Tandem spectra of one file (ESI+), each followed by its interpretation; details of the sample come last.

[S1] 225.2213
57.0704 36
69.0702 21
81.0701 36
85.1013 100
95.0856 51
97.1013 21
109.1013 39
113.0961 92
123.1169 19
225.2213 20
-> Composition C15H29O+; not identified further. Elutes at 315 s.
Peaks:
- m/z 57.0704 C4H9+
- m/z 69.0702 C5H9+
- m/z 81.0701 C6H9+
- m/z 85.1013 C6H13+
- m/z 95.0856 C7H11+
- m/z 97.1013 C7H13+
- m/z 109.1013 C8H13+
- m/z 113.0961 C7H13O+
- m/z 123.1169 C9H15+
- m/z 225.2213 C15H29O+ (precursor)

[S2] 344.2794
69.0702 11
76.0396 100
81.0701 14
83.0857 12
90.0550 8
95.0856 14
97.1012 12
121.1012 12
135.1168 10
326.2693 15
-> Composition C19H38NO4+; not identified further. Class: Carboxylic acids and derivatives. Elutes at 323 s.
Peaks:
- m/z 69.0702 C5H9+
- m/z 76.0396 C2H6NO2+
- m/z 81.0701 C6H9+
- m/z 83.0857 C6H11+
- m/z 90.0550 C3H8NO2+
- m/z 95.0856 C7H11+
- m/z 97.1012 C7H13+
- m/z 326.2693 C19H36NO3+

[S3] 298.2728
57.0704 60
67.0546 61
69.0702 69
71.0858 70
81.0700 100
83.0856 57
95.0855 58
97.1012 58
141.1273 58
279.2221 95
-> Composition C18H36NO2+; not identified further. Elutes at 318 s.
Peaks:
- m/z 57.0704 C4H9+
- m/z 67.0546 C5H7+
- m/z 69.0702 C5H9+
- m/z 71.0858 C5H11+
- m/z 81.0700 C6H9+
- m/z 83.0856 C6H11+
- m/z 95.0855 C7H11+
- m/z 97.1012 C7H13+
- m/z 141.1273 C9H17O+

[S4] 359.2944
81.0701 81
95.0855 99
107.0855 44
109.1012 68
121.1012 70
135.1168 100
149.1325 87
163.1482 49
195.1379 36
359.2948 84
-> Composition C24H39O2+; not identified further. Class: Steroids and steroid derivatives. Elutes at 319 s.
Peaks:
- m/z 81.0701 C6H9+
- m/z 95.0855 C7H11+
- m/z 107.0855 C8H11+
- m/z 109.1012 C8H13+
- m/z 149.1325 C11H17+
- m/z 163.1482 C12H19+
- m/z 195.1379 C12H19O2+
- m/z 359.2948 C24H39O2+ (precursor)

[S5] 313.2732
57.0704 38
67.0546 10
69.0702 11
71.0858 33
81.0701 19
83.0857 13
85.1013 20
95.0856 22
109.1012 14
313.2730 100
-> Composition C19H37O3+; not identified further. May be an in-source fragment. Elutes at 307 s.
Peaks:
- m/z 57.0704 C4H9+
- m/z 67.0546 C5H7+
- m/z 69.0702 C5H9+
- m/z 71.0858 C5H11+
- m/z 81.0701 C6H9+
- m/z 83.0857 C6H11+
- m/z 85.1013 C6H13+
- m/z 95.0856 C7H11+
- m/z 109.1012 C8H13+
- m/z 313.2730 C19H37O3+ (precursor)

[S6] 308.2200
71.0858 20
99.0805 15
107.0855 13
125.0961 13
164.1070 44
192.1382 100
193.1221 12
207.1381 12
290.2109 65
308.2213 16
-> Composition C18H30NO3+; not identified further. Elutes at 307 s.
Peaks:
- m/z 71.0858 C5H11+
- m/z 99.0805 C6H11O+
- m/z 107.0855 C8H11+
- m/z 125.0961 C8H13O+
- m/z 164.1070 C10H14NO+
- m/z 192.1382 C12H18NO+
- m/z 193.1221 C12H17O2+
- m/z 207.1381 C13H19O2+
- m/z 290.2109 C18H28NO2+
- m/z 308.2213 C18H30NO3+ (precursor)

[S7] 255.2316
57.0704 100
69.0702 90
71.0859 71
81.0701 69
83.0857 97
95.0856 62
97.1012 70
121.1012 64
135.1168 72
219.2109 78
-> Composition C16H31O2+; not identified further. Class: Fatty Acyls. Elutes at 310 s.
Peaks:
- m/z 57.0704 C4H9+
- m/z 69.0702 C5H9+
- m/z 71.0859 C5H11+
- m/z 81.0701 C6H9+
- m/z 83.0857 C6H11+
- m/z 95.0856 C7H11+
- m/z 97.1012 C7H13+
- m/z 219.2109 C16H27+

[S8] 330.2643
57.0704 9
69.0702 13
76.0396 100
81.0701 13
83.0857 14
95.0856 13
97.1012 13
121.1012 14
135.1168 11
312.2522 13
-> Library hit: 3-hydroxyhexadecanoyl glycine; C18H35NO4; [M+H]+; CCCCCCCCCCCCCC(O)CC(=O)NCC(=O)O. Branching and double-bond position are not determined by this spectrum. Compound class: Organic acids and derivatives / Carboxylic acids and derivatives. Elutes at 316 s.
Peaks:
- m/z 57.0704 C4H9+
- m/z 69.0702 C5H9+
- m/z 76.0396 C2H6NO2+
- m/z 81.0701 C6H9+
- m/z 83.0857 C6H11+
- m/z 95.0856 C7H11+
- m/z 97.1012 C7H13+
- m/z 312.2522 C18H34NO3+

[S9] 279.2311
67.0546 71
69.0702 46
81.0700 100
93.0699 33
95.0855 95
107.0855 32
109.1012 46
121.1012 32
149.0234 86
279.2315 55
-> Composition C18H31O2+; not identified further. Class: Fatty Acyls. Elutes at 323 s.
Peaks:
- m/z 67.0546 C5H7+
- m/z 69.0702 C5H9+
- m/z 81.0700 C6H9+
- m/z 93.0699 C7H9+
- m/z 95.0855 C7H11+
- m/z 107.0855 C8H11+
- m/z 109.1012 C8H13+
- m/z 279.2315 C18H31O2+ (precursor)

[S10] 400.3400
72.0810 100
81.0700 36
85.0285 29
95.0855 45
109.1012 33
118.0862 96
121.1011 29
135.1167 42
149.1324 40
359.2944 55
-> Composition C23H46NO4+; not identified further. Class: Carboxylic acids and derivatives. Elutes at 321 s.
Peaks:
- m/z 72.0810 C4H10N+
- m/z 81.0700 C6H9+
- m/z 85.0285 C4H5O2+
- m/z 95.0855 C7H11+
- m/z 109.1012 C8H13+
- m/z 118.0862 C5H12NO2+
- m/z 149.1324 C11H17+

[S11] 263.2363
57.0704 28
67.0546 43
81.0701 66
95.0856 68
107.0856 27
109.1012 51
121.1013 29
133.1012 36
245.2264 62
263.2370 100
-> Composition C18H31O+; not identified further. Class: Fatty Acyls. Elutes at 329 s.
Peaks:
- m/z 57.0704 C4H9+
- m/z 67.0546 C5H7+
- m/z 81.0701 C6H9+
- m/z 95.0856 C7H11+
- m/z 107.0856 C8H11+
- m/z 109.1012 C8H13+
- m/z 133.1012 C10H13+
- m/z 245.2264 C18H29+
- m/z 263.2370 C18H31O+ (precursor)

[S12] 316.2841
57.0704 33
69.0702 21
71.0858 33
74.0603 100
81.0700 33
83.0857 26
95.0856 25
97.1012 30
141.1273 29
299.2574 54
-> Composition C18H38NO3+; not identified further. Class: Fatty Acyls. Elutes at 329 s.
Peaks:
- m/z 57.0704 C4H9+
- m/z 69.0702 C5H9+
- m/z 71.0858 C5H11+
- m/z 81.0700 C6H9+
- m/z 83.0857 C6H11+
- m/z 95.0856 C7H11+
- m/z 97.1012 C7H13+
- m/z 141.1273 C9H17O+
- m/z 299.2574 C18H35O3+

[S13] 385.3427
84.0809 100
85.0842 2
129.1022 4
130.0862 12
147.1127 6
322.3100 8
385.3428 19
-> Likely formula C22H44N2O3 ([M+H]+, ion C22H45N2O3+). Elutes at 307 s.
Candidates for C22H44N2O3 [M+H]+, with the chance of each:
- 2-amino-6-(hexadecanoylamino)hexanoic acid, CCCCCCCCCCCCCCCC(=O)NCCCCC(N)C(=O)O: 0.18
- Lys-C16:0, CCCCCCCCCCCCCCCC(=O)NC(CCCCN)C(=O)O: 0.12
- none of these: 0.70
Peaks:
- m/z 84.0809 C5H10N+
- m/z 130.0862 C6H12NO2+
- m/z 147.1127 C6H15N2O2+
- m/z 322.3100 C21H40NO+
- m/z 385.3428 C22H45N2O3+ (precursor)

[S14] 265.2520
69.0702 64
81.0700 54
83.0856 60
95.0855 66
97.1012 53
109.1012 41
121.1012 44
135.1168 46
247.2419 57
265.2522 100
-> Composition C18H33O+; not identified further. Class: Fatty Acyls. Elutes at 325 s.
Peaks:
- m/z 69.0702 C5H9+
- m/z 81.0700 C6H9+
- m/z 83.0856 C6H11+
- m/z 95.0855 C7H11+
- m/z 97.1012 C7H13+
- m/z 109.1012 C8H13+
- m/z 247.2419 C18H31+
- m/z 265.2522 C18H33O+ (precursor)

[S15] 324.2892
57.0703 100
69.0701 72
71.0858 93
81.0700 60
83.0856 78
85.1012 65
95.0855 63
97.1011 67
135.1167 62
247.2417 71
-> Level 3: related to FA 18:1 amide, with +C2H2O (+42.0106 Da). So [M+H]+ of C20H37NO2. Likely change: an acetyl group added. The link is tentative. Elutes at 325 s.
Peaks:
- m/z 57.0703 C4H9+
- m/z 69.0701 C5H9+
- m/z 71.0858 C5H11+
- m/z 81.0700 C6H9+
- m/z 83.0856 C6H11+
- m/z 85.1012 C6H13+
- m/z 95.0855 C7H11+
- m/z 97.1011 C7H13+
- m/z 247.2417 C18H31+

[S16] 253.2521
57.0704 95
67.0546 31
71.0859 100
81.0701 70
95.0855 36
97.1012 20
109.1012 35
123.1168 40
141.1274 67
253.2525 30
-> Composition C17H33O+; not identified further. Class: Fatty Acyls. Elutes at 329 s.
Peaks:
- m/z 57.0704 C4H9+
- m/z 67.0546 C5H7+
- m/z 71.0859 C5H11+
- m/z 81.0701 C6H9+
- m/z 95.0855 C7H11+
- m/z 97.1012 C7H13+
- m/z 109.1012 C8H13+
- m/z 123.1168 C9H15+
- m/z 141.1274 C9H17O+
- m/z 253.2525 C17H33O+ (precursor)

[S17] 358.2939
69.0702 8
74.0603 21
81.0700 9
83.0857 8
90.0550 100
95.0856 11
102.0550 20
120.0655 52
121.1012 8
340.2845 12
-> Composition C20H40NO4+; not identified further. Class: Carboxylic acids and derivatives. Elutes at 328 s.
Peaks:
- m/z 69.0702 C5H9+
- m/z 74.0603 C3H8NO+
- m/z 81.0700 C6H9+
- m/z 83.0857 C6H11+
- m/z 90.0550 C3H8NO2+
- m/z 95.0856 C7H11+
- m/z 102.0550 C4H8NO2+
- m/z 120.0655 C4H10NO3+
- m/z 340.2845 C20H38NO3+

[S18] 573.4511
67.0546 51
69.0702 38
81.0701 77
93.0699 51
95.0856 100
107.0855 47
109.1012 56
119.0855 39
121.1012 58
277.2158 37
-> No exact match. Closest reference: 4,5,9,9,13,20,20-heptamethyl-24-oxahexacyclo[17.3.2.0<1,18>.0<4,17>.0<5,14>.0< 8,13>]tetracos-10-yl acetate, CC(=O)OC1CCC2(C)C(CCC3(C)C2CCC2C4C5OCC4(CCC5(C)C)CCC23C)C1(C)C ([M+H]+ 485.3989), shifted by +88.0524 (+C4H8O2). Likely C36H60O5, observed as [M+H]+. The formula is firmer than the structure. Elutes at 331 s.
Peaks:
- m/z 67.0546 C5H7+
- m/z 69.0702 C5H9+
- m/z 81.0701 C6H9+
- m/z 93.0699 C7H9+
- m/z 95.0856 C7H11+
- m/z 107.0855 C8H11+
- m/z 109.1012 C8H13+
- m/z 119.0855 C9H11+
- m/z 277.2158 C18H29O2+

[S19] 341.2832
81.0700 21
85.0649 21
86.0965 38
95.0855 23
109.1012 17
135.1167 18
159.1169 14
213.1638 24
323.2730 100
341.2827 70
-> Precursor ion composition C24H37O+; no structure assigned. Elutes at 323 s.
Peaks:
- m/z 81.0700 C6H9+
- m/z 85.0649 C5H9O+
- m/z 95.0855 C7H11+
- m/z 109.1012 C8H13+
- m/z 159.1169 C12H15+
- m/z 213.1638 C16H21+
- m/z 323.2730 C24H35+
- m/z 341.2827 C24H37O+ (precursor)

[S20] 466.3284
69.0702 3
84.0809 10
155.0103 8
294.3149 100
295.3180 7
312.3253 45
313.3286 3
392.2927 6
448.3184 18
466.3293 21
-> Likely formula C23H48NO6P ([M+H]+, ion C23H49NO6P+). Class: Glycerophospholipids. Elutes at 327 s.
Peaks:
- m/z 84.0809 C5H10N+
- m/z 155.0103 C3H8O5P+
- m/z 294.3149 C20H40N+
- m/z 312.3253 C20H42NO+
- m/z 392.2927 C20H43NO4P+
- m/z 448.3184 C23H47NO5P+
- m/z 466.3293 C23H49NO6P+ (precursor)

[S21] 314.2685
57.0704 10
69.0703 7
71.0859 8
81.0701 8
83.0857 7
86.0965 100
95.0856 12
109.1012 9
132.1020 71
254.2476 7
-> Likely formula C18H35NO3 ([M+H]+, ion C18H36NO3+). Class: Carboxylic acids and derivatives. Elutes at 323 s.
Candidates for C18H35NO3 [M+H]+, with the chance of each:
- 2-(dodecanoylamino)-4-methylpentanoic acid, CCCCCCCCCCCC(=O)NC(CC(C)C)C(=O)O: 0.30
- none of these: 0.70
Peaks:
- m/z 57.0704 C4H9+
- m/z 69.0703 C5H9+
- m/z 71.0859 C5H11+
- m/z 81.0701 C6H9+
- m/z 83.0857 C6H11+
- m/z 86.0965 C5H12N+
- m/z 95.0856 C7H11+
- m/z 109.1012 C8H13+
- m/z 132.1020 C6H14NO2+
- m/z 254.2476 C16H32NO+

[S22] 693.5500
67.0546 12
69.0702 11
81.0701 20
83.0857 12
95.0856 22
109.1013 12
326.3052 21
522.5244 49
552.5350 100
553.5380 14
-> Likely formula C37H77N2O7P ([M+H]+, ion C37H78N2O7P+). Elutes at 332 s.
Peaks:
- m/z 67.0546 C5H7+
- m/z 69.0702 C5H9+
- m/z 81.0701 C6H9+
- m/z 83.0857 C6H11+
- m/z 95.0856 C7H11+
- m/z 109.1013 C8H13+
- m/z 326.3052 C20H40NO2+
- m/z 522.5244 C34H68NO2+
- m/z 552.5350 C35H70NO3+

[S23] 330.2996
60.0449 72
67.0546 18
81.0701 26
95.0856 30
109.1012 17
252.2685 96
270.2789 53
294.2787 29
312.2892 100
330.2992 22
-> Likely formula C19H39NO3 ([M+H]+, ion C19H40NO3+). Class: Sphingolipids. Elutes at 319 s.
Peaks:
- m/z 60.0449 C2H6NO+
- m/z 67.0546 C5H7+
- m/z 81.0701 C6H9+
- m/z 95.0856 C7H11+
- m/z 109.1012 C8H13+
- m/z 252.2685 C17H34N+
- m/z 270.2789 C17H36NO+
- m/z 294.2787 C19H36NO+
- m/z 312.2892 C19H38NO2+
- m/z 330.2992 C19H40NO3+ (precursor)

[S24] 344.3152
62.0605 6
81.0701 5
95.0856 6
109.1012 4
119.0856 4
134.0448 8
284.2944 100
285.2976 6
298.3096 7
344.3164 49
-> Likely formula C20H41NO3 ([M+H]+, ion C20H42NO3+). Elutes at 312 s.
Peaks:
- m/z 62.0605 C2H8NO+
- m/z 81.0701 C6H9+
- m/z 95.0856 C7H11+
- m/z 284.2944 C18H38NO+
- m/z 298.3096 C19H40NO+
- m/z 344.3164 C20H42NO3+ (precursor)

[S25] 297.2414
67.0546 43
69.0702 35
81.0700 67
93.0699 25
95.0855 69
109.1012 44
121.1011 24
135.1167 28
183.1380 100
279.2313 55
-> Composition C18H33O3+; not identified further. Elutes at 322 s.
Peaks:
- m/z 67.0546 C5H7+
- m/z 69.0702 C5H9+
- m/z 81.0700 C6H9+
- m/z 93.0699 C7H9+
- m/z 95.0855 C7H11+
- m/z 109.1012 C8H13+
- m/z 183.1380 C11H19O2+
- m/z 279.2313 C18H31O2+

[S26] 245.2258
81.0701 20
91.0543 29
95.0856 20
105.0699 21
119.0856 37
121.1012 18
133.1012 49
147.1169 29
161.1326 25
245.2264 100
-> Composition C18H29+; not identified further. Elutes at 329 s.
Peaks:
- m/z 81.0701 C6H9+
- m/z 91.0543 C7H7+
- m/z 95.0856 C7H11+
- m/z 105.0699 C8H9+
- m/z 119.0856 C9H11+
- m/z 133.1012 C10H13+
- m/z 147.1169 C11H15+
- m/z 161.1326 C12H17+
- m/z 245.2264 C18H29+ (precursor)

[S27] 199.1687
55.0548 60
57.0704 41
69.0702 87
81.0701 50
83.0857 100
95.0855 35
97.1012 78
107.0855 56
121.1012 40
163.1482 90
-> Composition C12H23O2+; not identified further. Elutes at 326 s.
Candidates, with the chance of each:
- 5-Dodecanolide, CCCCCCCC1CCCC(=O)O1 as [M+H]+: 0.30
- 3-hydroxylauric acid, CCCCCCCCCC(O)CC(=O)O as [M+H-H2O]+: 0.03
- none of these: 0.67
Peaks:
- m/z 55.0548 C4H7+
- m/z 57.0704 C4H9+
- m/z 69.0702 C5H9+
- m/z 81.0701 C6H9+
- m/z 83.0857 C6H11+
- m/z 95.0855 C7H11+
- m/z 97.1012 C7H13+
- m/z 107.0855 C8H11+
- m/z 163.1482 C12H19+

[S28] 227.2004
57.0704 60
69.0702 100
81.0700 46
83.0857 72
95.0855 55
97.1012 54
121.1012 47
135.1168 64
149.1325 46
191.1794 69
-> Composition C14H27O2+; not identified further. Elutes at 326 s.
Peaks:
- m/z 57.0704 C4H9+
- m/z 69.0702 C5H9+
- m/z 81.0700 C6H9+
- m/z 83.0857 C6H11+
- m/z 95.0855 C7H11+
- m/z 97.1012 C7H13+
- m/z 149.1325 C11H17+
- m/z 191.1794 C14H23+

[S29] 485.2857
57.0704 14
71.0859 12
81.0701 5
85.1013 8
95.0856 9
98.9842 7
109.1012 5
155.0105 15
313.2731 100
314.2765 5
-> Tentative: LPG 16:0 (C22H45O9P, [M+H]+). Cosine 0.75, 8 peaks. Elutes at 308 s.
Peaks:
- m/z 109.1012 C8H13+
- m/z 155.0105 C3H8O5P+
- m/z 313.2731 C19H37O3+

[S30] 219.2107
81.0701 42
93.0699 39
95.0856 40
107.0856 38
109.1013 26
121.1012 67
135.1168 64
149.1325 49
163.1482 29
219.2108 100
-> Composition C16H27+; not identified further. Elutes at 311 s.
Peaks:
- m/z 81.0701 C6H9+
- m/z 93.0699 C7H9+
- m/z 95.0856 C7H11+
- m/z 107.0856 C8H11+
- m/z 109.1013 C8H13+
- m/z 149.1325 C11H17+
- m/z 163.1482 C12H19+
- m/z 219.2108 C16H27+ (precursor)

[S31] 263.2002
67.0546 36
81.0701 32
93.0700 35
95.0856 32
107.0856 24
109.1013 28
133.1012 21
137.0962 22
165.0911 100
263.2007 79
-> Composition C17H27O2+; not identified further. Elutes at 310 s.
Peaks:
- m/z 67.0546 C5H7+
- m/z 81.0701 C6H9+
- m/z 93.0700 C7H9+
- m/z 95.0856 C7H11+
- m/z 107.0856 C8H11+
- m/z 109.1013 C8H13+
- m/z 133.1012 C10H13+
- m/z 137.0962 C9H13O+
- m/z 165.0911 C10H13O2+
- m/z 263.2007 C17H27O2+ (precursor)

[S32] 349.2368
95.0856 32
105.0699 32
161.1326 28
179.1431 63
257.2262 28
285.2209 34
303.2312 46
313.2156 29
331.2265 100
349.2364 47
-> Composition C21H33O4+; not identified further. Elutes at 316 s.
Peaks:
- m/z 95.0856 C7H11+
- m/z 105.0699 C8H9+
- m/z 161.1326 C12H17+
- m/z 179.1431 C12H19O+
- m/z 257.2262 C19H29+
- m/z 285.2209 C20H29O+
- m/z 303.2312 C20H31O2+
- m/z 313.2156 C21H29O2+
- m/z 331.2265 C21H31O3+
- m/z 349.2364 C21H33O4+ (precursor)

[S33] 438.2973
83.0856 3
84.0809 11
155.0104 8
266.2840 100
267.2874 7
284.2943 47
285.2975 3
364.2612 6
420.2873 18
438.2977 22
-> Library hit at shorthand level: LPE O-16:1 | C21H44NO6P | [M+H]+. Elutes at 311 s.
Peaks:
- m/z 83.0856 C6H11+
- m/z 84.0809 C5H10N+
- m/z 155.0104 C3H8O5P+
- m/z 266.2840 C18H36N+
- m/z 284.2943 C18H38NO+
- m/z 364.2612 C18H39NO4P+
- m/z 420.2873 C21H43NO5P+
- m/z 438.2977 C21H45NO6P+ (precursor)

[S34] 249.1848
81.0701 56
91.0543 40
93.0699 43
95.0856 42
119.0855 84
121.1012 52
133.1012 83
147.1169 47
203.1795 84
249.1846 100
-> Composition C16H25O2+; not identified further. Elutes at 305 s.
Peaks:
- m/z 81.0701 C6H9+
- m/z 91.0543 C7H7+
- m/z 93.0699 C7H9+
- m/z 95.0856 C7H11+
- m/z 119.0855 C9H11+
- m/z 133.1012 C10H13+
- m/z 147.1169 C11H15+
- m/z 203.1795 C15H23+
- m/z 249.1846 C16H25O2+ (precursor)

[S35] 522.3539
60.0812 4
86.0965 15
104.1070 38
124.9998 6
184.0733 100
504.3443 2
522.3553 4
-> Lipid: LPC 18:1 (C26H52NO7P, [M+H]+). Double-bond position and branching are not determined. Elutes at 310 s.
Peaks:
- m/z 86.0965 C5H12N+
- m/z 104.1070 C5H14NO+
- m/z 124.9998 C2H6O4P+
- m/z 184.0733 C5H15NO4P+
- m/z 522.3553 C26H53NO7P+ (precursor)

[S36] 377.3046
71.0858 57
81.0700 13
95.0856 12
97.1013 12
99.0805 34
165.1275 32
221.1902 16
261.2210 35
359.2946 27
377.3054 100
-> Composition C24H41O3+; not identified further. Elutes at 323 s.
Peaks:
- m/z 71.0858 C5H11+
- m/z 81.0700 C6H9+
- m/z 95.0856 C7H11+
- m/z 97.1013 C7H13+
- m/z 99.0805 C6H11O+
- m/z 165.1275 C11H17O+
- m/z 221.1902 C15H25O+
- m/z 261.2210 C18H29O+
- m/z 359.2946 C24H39O2+
- m/z 377.3054 C24H41O3+ (precursor)

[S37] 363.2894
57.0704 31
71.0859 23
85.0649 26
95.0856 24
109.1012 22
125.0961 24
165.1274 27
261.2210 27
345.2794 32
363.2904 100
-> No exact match. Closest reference: FA 20:4 ([M+H]+ 305.2475), shifted by +58.0419 (+C3H6O). That gives C23H38O3 ([M+H]+). Treat the relationship as a lead only. Elutes at 317 s.
Peaks:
- m/z 57.0704 C4H9+
- m/z 71.0859 C5H11+
- m/z 95.0856 C7H11+
- m/z 109.1012 C8H13+
- m/z 125.0961 C8H13O+
- m/z 165.1274 C11H17O+
- m/z 345.2794 C23H37O2+
- m/z 363.2904 C23H39O3+ (precursor)

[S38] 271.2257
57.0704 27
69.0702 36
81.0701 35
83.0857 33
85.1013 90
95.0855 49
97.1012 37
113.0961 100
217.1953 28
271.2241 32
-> Likely formula C16H30O3 ([M+H]+, ion C16H31O3+). Elutes at 315 s.
Peaks:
- m/z 57.0704 C4H9+
- m/z 69.0702 C5H9+
- m/z 81.0701 C6H9+
- m/z 83.0857 C6H11+
- m/z 85.1013 C6H13+
- m/z 95.0855 C7H11+
- m/z 97.1012 C7H13+
- m/z 113.0961 C7H13O+
- m/z 217.1953 C16H25+
- m/z 271.2241 C16H31O3+ (precursor)

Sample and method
Sample origin: Homo sapiens
MS platform: Q Exactive
Study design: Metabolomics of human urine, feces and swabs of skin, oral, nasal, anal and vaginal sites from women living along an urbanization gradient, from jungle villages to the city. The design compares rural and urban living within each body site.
Extract: ethanol-water (9:1)
Method: C18 positive ESI, Q Exactive
Material: feces
Clinical group: healthy
Project: Amerindians UrbanizationGradient
Keywords: feces, urine, skin, urban
MassIVE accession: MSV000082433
